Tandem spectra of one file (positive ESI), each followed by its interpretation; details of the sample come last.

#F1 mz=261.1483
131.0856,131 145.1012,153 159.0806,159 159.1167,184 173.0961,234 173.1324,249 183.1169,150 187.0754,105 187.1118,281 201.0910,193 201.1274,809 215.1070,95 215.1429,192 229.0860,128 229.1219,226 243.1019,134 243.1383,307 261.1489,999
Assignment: Ion formula C16H21O3+; adduct and structure open. Estimated probability 1.00. RT = 517 s

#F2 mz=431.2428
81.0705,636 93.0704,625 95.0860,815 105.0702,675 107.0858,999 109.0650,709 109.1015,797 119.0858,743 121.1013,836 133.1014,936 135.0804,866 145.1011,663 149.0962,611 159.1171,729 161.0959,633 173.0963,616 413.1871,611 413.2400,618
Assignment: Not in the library, but it fragments like Bufarenogin (CC12CCC(O)CC1CCC1C2C(=O)C(O)C2(C)C(c3ccc(=O)oc3)CCC12O) offset by +14.0157 = +CH2. 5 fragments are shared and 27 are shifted. Formula C25H34O6, [M+H]+. Treat the relationship as a lead only. RT = 536 s

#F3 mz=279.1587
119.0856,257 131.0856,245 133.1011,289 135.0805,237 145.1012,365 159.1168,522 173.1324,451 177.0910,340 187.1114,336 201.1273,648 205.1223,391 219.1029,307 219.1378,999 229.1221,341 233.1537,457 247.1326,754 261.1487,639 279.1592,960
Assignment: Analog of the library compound (CC(C(=O)O)=C1CCC2(C)CCC(=O)C(C)C2C1=O); mass difference +14.0157, +CH2. (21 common, 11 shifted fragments) So [M+H]+ of C16H22O4. The link is tentative. RT = 538 s

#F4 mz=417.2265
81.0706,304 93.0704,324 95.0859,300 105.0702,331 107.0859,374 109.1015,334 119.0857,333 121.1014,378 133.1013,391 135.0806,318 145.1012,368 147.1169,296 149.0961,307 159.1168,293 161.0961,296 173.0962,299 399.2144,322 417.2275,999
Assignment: Ion formula C24H33O6+; adduct and structure open. Estimated probability 1.00. RT = 563 s

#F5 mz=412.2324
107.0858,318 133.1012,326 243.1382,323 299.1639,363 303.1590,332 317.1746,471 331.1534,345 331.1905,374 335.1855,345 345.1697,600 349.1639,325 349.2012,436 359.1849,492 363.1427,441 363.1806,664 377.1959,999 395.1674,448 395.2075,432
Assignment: C21H34NO7+; most likely C21H30O7 as [M+NH4]+. No structure assigned. Estimated probability 0.97. RT = 497 s

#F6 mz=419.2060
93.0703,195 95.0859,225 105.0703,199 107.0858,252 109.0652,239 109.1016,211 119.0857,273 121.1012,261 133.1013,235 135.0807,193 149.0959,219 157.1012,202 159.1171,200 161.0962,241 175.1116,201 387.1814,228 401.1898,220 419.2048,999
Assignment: Ion formula C23H31O7+; adduct and structure open. Estimated probability 1.00. RT = 515 s

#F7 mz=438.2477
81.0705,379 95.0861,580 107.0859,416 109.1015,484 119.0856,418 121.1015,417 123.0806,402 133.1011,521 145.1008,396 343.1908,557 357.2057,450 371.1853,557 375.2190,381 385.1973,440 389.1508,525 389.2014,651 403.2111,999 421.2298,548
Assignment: C23H36NO7+; most likely C23H32O7 as [M+NH4]+. No structure assigned. Estimated probability 0.94. RT = 545 s

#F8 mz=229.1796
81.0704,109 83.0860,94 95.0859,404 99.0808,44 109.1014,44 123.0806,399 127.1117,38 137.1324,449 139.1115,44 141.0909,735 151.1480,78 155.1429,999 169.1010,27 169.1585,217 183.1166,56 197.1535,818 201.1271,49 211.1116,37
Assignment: C13H25O3+; most likely C13H24O3 as [M+H]+. No structure assigned. Estimated probability 0.99. RT = 566 s

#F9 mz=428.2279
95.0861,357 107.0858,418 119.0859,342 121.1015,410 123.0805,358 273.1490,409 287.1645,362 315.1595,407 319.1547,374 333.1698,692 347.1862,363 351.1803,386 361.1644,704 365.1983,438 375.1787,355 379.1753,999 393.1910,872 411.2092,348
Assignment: Ion formula C21H34NO8+; adduct and structure open. Another ion of the same compound would help confirm this. Estimated probability 0.94. RT = 490 s

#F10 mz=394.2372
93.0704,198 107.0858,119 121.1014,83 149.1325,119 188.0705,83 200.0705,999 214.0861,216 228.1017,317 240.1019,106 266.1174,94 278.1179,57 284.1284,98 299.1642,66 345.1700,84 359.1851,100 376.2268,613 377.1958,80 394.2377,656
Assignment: Ion formula C25H32NO3+; adduct and structure open. Estimated probability 1.00. RT = 537 s

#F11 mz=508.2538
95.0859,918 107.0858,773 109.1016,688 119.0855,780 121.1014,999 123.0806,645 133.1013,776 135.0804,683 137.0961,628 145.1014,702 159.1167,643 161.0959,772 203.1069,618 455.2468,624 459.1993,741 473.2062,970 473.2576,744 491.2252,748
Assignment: C26H38NO9+; most likely C26H34O9 as [M+NH4]+. No structure assigned. Estimated probability 0.92. RT = 516 s

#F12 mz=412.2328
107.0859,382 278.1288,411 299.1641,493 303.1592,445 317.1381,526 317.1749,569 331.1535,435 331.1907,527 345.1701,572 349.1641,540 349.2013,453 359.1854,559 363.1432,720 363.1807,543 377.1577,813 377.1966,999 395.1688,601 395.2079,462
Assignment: C21H34NO7+; most likely C21H30O7 as [M+NH4]+. No structure assigned. Estimated probability 0.95. RT = 468 s

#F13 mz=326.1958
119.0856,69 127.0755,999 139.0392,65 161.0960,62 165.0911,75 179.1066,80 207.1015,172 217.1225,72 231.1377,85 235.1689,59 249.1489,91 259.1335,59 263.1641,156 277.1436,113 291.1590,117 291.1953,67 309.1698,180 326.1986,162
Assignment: C17H28NO5+; most likely C17H24O5 as [M+NH4]+. No structure assigned. Estimated probability 0.88. RT = 536 s

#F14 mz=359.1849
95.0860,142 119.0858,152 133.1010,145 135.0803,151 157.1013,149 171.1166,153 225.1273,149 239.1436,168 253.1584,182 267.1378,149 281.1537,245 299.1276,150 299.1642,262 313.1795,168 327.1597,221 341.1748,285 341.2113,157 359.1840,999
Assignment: Ion formula C21H27O5+; adduct and structure open. Estimated probability 1.00. RT = 529 s

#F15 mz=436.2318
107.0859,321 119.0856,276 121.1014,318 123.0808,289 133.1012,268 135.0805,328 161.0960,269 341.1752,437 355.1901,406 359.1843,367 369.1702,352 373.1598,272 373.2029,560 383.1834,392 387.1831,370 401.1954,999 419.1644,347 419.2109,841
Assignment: C23H34NO7+; most likely C23H30O7 as [M+NH4]+. No structure assigned. Estimated probability 0.92. RT = 485 s

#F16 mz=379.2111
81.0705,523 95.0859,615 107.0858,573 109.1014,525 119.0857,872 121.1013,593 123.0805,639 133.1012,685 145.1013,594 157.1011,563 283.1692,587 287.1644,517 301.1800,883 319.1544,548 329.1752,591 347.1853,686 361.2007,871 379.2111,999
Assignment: Ion formula C21H31O6+; adduct and structure open. Estimated probability 0.99. RT = 537 s

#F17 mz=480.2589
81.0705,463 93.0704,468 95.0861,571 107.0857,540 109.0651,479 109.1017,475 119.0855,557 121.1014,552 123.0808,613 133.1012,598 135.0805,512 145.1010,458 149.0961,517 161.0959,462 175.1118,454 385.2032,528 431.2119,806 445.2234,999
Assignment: C25H38NO8+; most likely C25H34O8 as [M+NH4]+. No structure assigned. Estimated probability 0.98. RT = 523 s

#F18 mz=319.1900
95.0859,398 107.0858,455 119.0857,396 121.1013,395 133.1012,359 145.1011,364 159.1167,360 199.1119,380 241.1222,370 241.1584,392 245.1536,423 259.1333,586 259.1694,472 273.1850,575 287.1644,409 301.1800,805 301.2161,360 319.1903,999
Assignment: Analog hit: parthenolide | C=C1C(=O)OC2C1CCC(C)=CCCC1(C)OC21 | [M+H]+ | delta +70.0419 | +C4H6O. 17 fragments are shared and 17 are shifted. So [M+H]+ of C19H26O4. The scaffold is a hypothesis. RT = 569 s

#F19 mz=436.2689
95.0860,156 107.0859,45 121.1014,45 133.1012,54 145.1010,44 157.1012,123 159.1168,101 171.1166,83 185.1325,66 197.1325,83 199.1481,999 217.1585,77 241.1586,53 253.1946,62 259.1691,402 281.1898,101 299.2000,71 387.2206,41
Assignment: C24H38NO6+; most likely C24H34O6 as [M+NH4]+. No structure assigned. Likely class: Prenol lipids. Estimated probability 1.00. RT = 603 s

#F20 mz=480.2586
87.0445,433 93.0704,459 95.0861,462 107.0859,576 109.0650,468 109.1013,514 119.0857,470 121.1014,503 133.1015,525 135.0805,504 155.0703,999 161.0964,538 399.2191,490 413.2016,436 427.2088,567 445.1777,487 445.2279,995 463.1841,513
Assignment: Ion formula C25H38NO8+; adduct and structure open. Estimated probability 1.00. RT = 503 s

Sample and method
Source given for the study: environmental samples
MS platform: Q Exactive
Preparation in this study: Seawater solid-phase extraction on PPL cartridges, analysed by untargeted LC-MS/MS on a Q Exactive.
Extract: PPL solid-phase extraction
Material: coastal sea water DOM
Title: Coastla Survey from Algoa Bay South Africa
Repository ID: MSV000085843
